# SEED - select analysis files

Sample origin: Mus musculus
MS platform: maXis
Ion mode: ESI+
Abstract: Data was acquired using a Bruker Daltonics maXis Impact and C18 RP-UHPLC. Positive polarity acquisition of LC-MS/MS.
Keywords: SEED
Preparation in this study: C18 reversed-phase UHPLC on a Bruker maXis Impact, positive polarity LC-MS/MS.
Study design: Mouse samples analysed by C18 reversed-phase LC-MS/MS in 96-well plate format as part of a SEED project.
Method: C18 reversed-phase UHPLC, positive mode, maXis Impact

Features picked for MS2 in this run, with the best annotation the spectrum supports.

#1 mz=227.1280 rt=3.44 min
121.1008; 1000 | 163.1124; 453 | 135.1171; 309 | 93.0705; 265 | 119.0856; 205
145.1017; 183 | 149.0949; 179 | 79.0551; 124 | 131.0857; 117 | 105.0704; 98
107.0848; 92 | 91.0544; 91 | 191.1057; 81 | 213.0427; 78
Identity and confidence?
C12H19O4+; most likely C12H18O4 as [M+H]+. No structure assigned.
Chance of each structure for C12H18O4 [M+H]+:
- 12-hydroxyjasmonic acid, O=C(O)CC1CCC(=O)C1CC=CCCO (0.16)
- 5-[4-(5-oxooxolan-2-yl)butyl]oxolan-2-one, O=C1CCC(CCCCC2CCC(=O)O2)O1 (0.10)
- 3-(2-oxo-1-oxaspiro[4.5]decan-4-yl)propanoic acid, O=C(O)CCC1CC(=O)OC12CCCCC2 (0.03)
- not listed (0.71)
Fragment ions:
- 163.1124 = C11H15O+ loss of CH2O2 + H2O
- 145.1017 = C11H13+ loss of CH6O4
- 135.1171 = C10H15+ loss of C2H4O4
- 131.0857 = C10H11+ loss of C2H8O4
- 121.1008 = C9H13+ loss of C3H6O4
- 119.0856 = C9H11+ loss of C3H8O4
- 107.0848 = C8H11+ loss of C4H8O4
- 105.0704 = C8H9+ loss of C4H10O4
- 93.0705 = C7H9+ loss of C5H10O4
- 91.0544 = C7H7+ loss of C5H12O4
- 79.0551 = C6H7+ loss of C6H12O4

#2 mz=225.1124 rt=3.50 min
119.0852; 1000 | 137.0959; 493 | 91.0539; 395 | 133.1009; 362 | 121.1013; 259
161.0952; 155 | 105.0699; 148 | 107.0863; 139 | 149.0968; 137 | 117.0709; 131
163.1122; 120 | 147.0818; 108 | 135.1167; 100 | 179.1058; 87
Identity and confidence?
Ion formula C12H17O4+; adduct and structure open.
Fragment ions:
- 179.1058 = C11H15O2+ loss of CH2O2
- 163.1122 = C11H15O+ loss of CH2O3
- 161.0952 = C11H13O+ loss of CH2O2 + H2O
- 149.0968 = C10H13O+ loss of C2H4O3
- 137.0959 = C9H13O+ loss of C3H4O3
- 135.1167 = C10H15+ loss of C2H2O4
- 133.1009 = C10H13+ loss of C2H4O4
- 121.1013 = C9H13+ loss of C3H4O4
- 119.0852 = C9H11+ loss of C3H6O4
- 117.0709 = C9H9+ loss of C3H8O4
- 107.0863 = C8H11+ loss of C4H6O4
- 105.0699 = C8H9+ loss of C4H8O4
- 91.0539 = C7H7+ loss of C5H10O4

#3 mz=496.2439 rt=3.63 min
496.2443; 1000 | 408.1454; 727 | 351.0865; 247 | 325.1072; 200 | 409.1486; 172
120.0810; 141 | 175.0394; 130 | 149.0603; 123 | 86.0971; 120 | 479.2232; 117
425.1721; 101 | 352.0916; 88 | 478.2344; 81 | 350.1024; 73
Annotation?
C27H34N3O6+; most likely C27H33N3O6 as [M+H]+. No structure assigned.
Chance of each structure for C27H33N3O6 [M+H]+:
- COc1ccc2cc1Oc1cc(cc(OC)c1O)C=CC(=O)NCCCCNCCCNC(=O)C=C2 (0.07)
- COc1cc2ccc1Oc1cc(cc(OC)c1O)C=CC(=O)NCCCCNCCCNC(=O)C=C2 (in silico) (0.05)
- COc1c2ccc(c1OC)Oc1cc(ccc1O)C=CC(=O)NCCCNCCCCNC(=O)C=C2 (0.04)
- not listed (0.84)
Fragment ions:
- 496.2443 = C27H34N3O6+ precursor
- 478.2344 = C27H32N3O5+ loss of H2O
- 425.1721 = C23H25N2O6+ loss of C4H9N
- 408.1454 = C23H22NO6+ loss of C4H12N2
- 351.0865 = C20H15O6+ loss of C7H19N3
- 350.1024 = C20H16NO5+ loss of C7H18N2O
- 325.1072 = C19H17O5+ loss of C8H17N3O
- 175.0394 = C10H7O3+
- 149.0603 = C9H9O2+
- 120.0810 = C8H10N+
- 86.0971 = C5H12N+

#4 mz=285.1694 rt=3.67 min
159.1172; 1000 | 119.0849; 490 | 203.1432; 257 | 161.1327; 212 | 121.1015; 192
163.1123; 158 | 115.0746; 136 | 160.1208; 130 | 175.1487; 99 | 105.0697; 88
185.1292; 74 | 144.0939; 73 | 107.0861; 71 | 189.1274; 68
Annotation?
Ion formula C15H25O5+; adduct and structure open.
Fragment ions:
- 203.1432 = C14H19O+ loss of CH6O4
- 189.1274 = C13H17O+ loss of C2H8O4
- 175.1487 = C13H19+ loss of C2H6O5
- 163.1123 = C11H15O+ loss of C4H10O4
- 161.1327 = C12H17+ loss of C3H8O5
- 159.1172 = C12H15+ loss of C3H10O5
- 121.1015 = C9H13+ loss of C6H12O5
- 119.0849 = C9H11+ loss of C6H14O5
- 115.0746 = C6H11O2+ loss of C9H14O3
- 107.0861 = C8H11+ loss of C7H14O5
- 105.0697 = C8H9+ loss of C7H16O5

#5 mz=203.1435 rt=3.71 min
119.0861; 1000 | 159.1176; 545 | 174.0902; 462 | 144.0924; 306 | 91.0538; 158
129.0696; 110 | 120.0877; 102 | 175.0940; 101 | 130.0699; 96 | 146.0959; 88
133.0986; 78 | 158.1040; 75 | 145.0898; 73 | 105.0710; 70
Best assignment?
Ion formula C14H19O+; adduct and structure open.
Fragment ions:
- 159.1176 = C12H15+ loss of C2H4O
- 144.0924 = C11H12+•
- 129.0696 = C10H9+ loss of C4H10O
- 119.0861 = C9H11+ loss of C5H8O
- 91.0538 = C7H7+ loss of C7H12O

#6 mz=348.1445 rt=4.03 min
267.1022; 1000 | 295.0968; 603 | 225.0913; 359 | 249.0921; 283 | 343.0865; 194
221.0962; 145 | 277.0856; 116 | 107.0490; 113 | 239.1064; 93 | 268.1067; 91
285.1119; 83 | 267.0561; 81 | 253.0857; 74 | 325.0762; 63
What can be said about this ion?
C18H22NO6+; most likely C18H18O6 as [M+NH4]+. No structure assigned.
Fragment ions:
- 295.0968 = C18H15O4+ loss of 2 H2O + NH3
- 285.1119 = C17H17O4+ loss of CH5NO2
- 277.0856 = C18H13O3+ loss of H9NO3
- 267.1022 = C17H15O3+ loss of CH7NO3
- 253.0857 = C16H13O3+ loss of C2H9NO3
- 239.1064 = C16H15O2+ loss of C2H7NO4
- 225.0913 = C15H13O2+ loss of C3H9NO4
- 221.0962 = C16H13O+ loss of C2H9NO5
- 107.0490 = C7H7O+

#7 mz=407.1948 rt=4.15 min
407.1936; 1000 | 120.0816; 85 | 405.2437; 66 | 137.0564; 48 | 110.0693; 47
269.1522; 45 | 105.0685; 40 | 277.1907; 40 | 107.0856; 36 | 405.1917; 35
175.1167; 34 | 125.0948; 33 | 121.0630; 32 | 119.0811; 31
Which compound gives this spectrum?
C22H28N2NaO4+; most likely C22H28N2O4 as [M+Na]+. No structure assigned. This ion alone may not settle the call.
Fragment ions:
- 277.1907 = C16H25N2O2+ loss of C6H3NaO2
- 269.1522 = C16H22NaO2+ loss of C6H6N2O2
- 121.0630 = C6H10NaO+
- 120.0816 = C8H10N+
- 119.0811 = C4H11N2O2+
- 107.0856 = C8H11+

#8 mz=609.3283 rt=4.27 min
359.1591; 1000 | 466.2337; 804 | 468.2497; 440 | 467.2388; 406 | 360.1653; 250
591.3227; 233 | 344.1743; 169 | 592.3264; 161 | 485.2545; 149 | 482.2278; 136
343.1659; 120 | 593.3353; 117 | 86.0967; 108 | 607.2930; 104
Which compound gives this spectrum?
C33H45N4O7+; most likely C33H44N4O7 as [M+H]+. No structure assigned.
Fragment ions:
- 592.3264 = C33H44N4O6+•
- 485.2545 = C28H37O7+ loss of C5H8N4
- 482.2278 = C26H32N3O6+ loss of C7H13NO
- 468.2497 = C26H34N3O5+ loss of C7H11NO2
- 466.2337 = C26H32N3O5+ loss of C7H13NO2
- 359.1591 = C19H23N2O5+
- 344.1743 = C19H24N2O4+•
- 343.1659 = C19H23N2O4+
- 86.0967 = C5H12N+

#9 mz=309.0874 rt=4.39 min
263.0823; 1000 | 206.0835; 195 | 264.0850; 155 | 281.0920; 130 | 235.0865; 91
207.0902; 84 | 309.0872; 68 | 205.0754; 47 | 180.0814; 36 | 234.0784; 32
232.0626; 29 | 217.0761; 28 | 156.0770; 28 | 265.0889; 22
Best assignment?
Ion formula C17H13N2O4+; adduct and structure open.
Fragment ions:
- 309.0872 = C17H13N2O4+ precursor
- 281.0920 = C16H13N2O3+ loss of CO
- 263.0823 = C16H11N2O2+ loss of CH2O2
- 235.0865 = C15H11N2O+ loss of C2H2O3
- 206.0835 = C14H10N2+•
- 205.0754 = C14H9N2+ loss of C3H4O4

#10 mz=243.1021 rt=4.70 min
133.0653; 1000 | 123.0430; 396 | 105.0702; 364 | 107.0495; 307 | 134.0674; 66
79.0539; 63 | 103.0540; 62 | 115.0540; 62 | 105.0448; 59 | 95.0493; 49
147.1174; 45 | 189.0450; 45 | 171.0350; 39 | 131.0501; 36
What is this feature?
Equol, C15H14O3, [M+H]+, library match (level 2). SMILES c1cc(O)ccc1C1COc2cc(O)ccc2C1 A positional isomer or stereoisomer could give the same spectrum.
Fragment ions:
- 133.0653 = C9H9O+ loss of C6H6O2
- 107.0495 = C7H7O+ hydroxybenzyl
- 105.0702 = C8H9+ loss of C7H6O3
- 103.0540 = C8H7+ loss of C7H8O3
- 95.0493 = C6H7O+ from *c1ccc(O)cc1
- 79.0539 = C6H7+ loss of C9H8O3

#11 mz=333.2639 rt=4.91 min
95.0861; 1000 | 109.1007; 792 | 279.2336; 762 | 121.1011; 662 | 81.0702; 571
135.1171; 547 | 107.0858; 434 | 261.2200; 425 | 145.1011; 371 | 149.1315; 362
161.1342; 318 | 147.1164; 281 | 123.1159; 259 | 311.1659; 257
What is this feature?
C18H37O5+; most likely C18H36O5 as [M+H]+. No structure assigned.
Fragment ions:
- 147.1164 = C11H15+ loss of C7H22O5
- 145.1011 = C11H13+ loss of C7H24O5
- 135.1171 = C10H15+ loss of C8H22O5
- 123.1159 = C9H15+
- 121.1011 = C9H13+
- 109.1007 = C8H13+
- 107.0858 = C8H11+
- 95.0861 = C7H11+
- 81.0702 = C6H9+

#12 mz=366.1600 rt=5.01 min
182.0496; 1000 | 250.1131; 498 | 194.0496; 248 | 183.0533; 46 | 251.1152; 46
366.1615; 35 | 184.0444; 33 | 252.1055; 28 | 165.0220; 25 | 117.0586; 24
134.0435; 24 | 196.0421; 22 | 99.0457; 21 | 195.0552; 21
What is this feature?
C16H24N5O3S+; most likely C16H23N5O3S as [M+H]+. No structure assigned.
Chance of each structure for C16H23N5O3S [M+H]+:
- CSc1nc(NCC=C(C)C)c2ncn(C3CC(O)C(CO)O3)c2n1 (in silico) (0.19)
- not listed (0.81)
Fragment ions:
- 366.1615 = C16H24N5O3S+ precursor
- 250.1131 = C11H16N5S+ loss of C5H8O3
- 194.0496 = C7H8N5S+ loss of C9H16O3
- 182.0496 = C6H8N5S+ loss of C10H16O3

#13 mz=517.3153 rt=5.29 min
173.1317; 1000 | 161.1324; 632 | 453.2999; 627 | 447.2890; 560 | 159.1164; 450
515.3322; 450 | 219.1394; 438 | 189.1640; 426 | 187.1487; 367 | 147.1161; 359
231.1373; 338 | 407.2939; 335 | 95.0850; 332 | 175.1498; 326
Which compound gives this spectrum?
C30H45O7+; most likely C30H44O7 as [M+H]+. No structure assigned.
Fragment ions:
- 453.2999 = C29H41O4+ loss of CH2O2 + H2O
- 407.2939 = C28H39O2+ loss of C2H6O5
- 231.1373 = C15H19O2+
- 189.1640 = C14H21+
- 187.1487 = C14H19+
- 173.1317 = C13H17+
- 161.1324 = C12H17+
- 159.1164 = C12H15+
- 147.1161 = C11H15+
- 95.0850 = C7H11+

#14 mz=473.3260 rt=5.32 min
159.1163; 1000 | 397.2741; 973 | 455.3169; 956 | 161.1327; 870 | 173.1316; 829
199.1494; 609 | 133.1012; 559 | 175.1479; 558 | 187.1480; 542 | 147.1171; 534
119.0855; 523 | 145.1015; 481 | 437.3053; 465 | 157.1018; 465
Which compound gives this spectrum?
Ion formula C29H45O5+; adduct and structure open.
Fragment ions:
- 455.3169 = C29H43O4+ loss of H2O
- 437.3053 = C29H41O3+ loss of 2 H2O
- 397.2741 = C26H37O3+ loss of C3H8O2
- 187.1480 = C14H19+
- 175.1479 = C13H19+
- 173.1316 = C13H17+
- 161.1327 = C12H17+
- 159.1163 = C12H15+
- 157.1018 = C12H13+
- 147.1171 = C11H15+
- 145.1015 = C11H13+
- 133.1012 = C10H13+
- 119.0855 = C9H11+

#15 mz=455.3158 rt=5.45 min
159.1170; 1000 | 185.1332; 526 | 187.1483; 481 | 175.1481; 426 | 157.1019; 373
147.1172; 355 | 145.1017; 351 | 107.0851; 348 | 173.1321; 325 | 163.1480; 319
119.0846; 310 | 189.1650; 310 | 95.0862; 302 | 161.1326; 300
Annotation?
Ion formula C29H43O4+; adduct and structure open.
Fragment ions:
- 187.1483 = C14H19+
- 185.1332 = C14H17+
- 175.1481 = C13H19+
- 173.1321 = C13H17+
- 163.1480 = C12H19+
- 161.1326 = C12H17+
- 159.1170 = C12H15+
- 157.1019 = C12H13+
- 147.1172 = C11H15+
- 145.1017 = C11H13+
- 119.0846 = C9H11+
- 107.0851 = C8H11+
- 95.0862 = C7H11+

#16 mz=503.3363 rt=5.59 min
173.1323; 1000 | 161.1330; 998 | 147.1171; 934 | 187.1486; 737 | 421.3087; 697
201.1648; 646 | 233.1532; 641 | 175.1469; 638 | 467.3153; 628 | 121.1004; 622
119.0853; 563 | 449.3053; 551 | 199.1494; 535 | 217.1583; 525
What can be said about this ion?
Tentative: ilexgeninA (C30H46O6, [M+H]+), C12(C)CCC3C(C)(CCC(O)C3(C)C(=O)O)C1CC=C1C3C(C(=O)O)(CCC(C)C3(C)O)CCC12C, or a close isomer.
Fragment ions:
- 467.3153 = C30H43O4+ loss of 2 H2O
- 421.3087 = C29H41O2+ loss of CH6O4
- 201.1648 = C15H21+
- 187.1486 = C14H19+
- 173.1323 = C13H17+
- 161.1330 = C12H17+
- 147.1171 = C11H15+
- 121.1004 = C9H13+
- 119.0853 = C9H11+

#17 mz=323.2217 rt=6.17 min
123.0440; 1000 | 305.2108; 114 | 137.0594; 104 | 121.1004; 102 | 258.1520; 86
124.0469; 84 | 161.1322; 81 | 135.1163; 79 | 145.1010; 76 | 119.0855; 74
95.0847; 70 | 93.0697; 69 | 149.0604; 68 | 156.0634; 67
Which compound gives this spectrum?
Ion formula C19H31O4+; adduct and structure open.
Fragment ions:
- 305.2108 = C19H29O3+ loss of H2O
- 161.1322 = C12H17+ loss of C7H14O4
- 149.0604 = C9H9O2+ loss of C10H22O2
- 145.1010 = C11H13+ loss of C8H18O4
- 137.0594 = C8H9O2+ loss of C11H22O2
- 135.1163 = C10H15+ loss of C9H16O4
- 123.0440 = C7H7O2+
- 121.1004 = C9H13+
- 119.0855 = C9H11+
- 95.0847 = C7H11+
- 93.0697 = C7H9+

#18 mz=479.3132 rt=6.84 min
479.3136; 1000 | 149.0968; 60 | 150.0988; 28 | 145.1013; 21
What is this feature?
Ion formula C29H44NaO4+; adduct and structure open. This ion alone may not settle the call.
Fragment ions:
- 479.3136 = C29H44NaO4+ precursor
- 149.0968 = C10H13O+
- 145.1013 = C11H13+
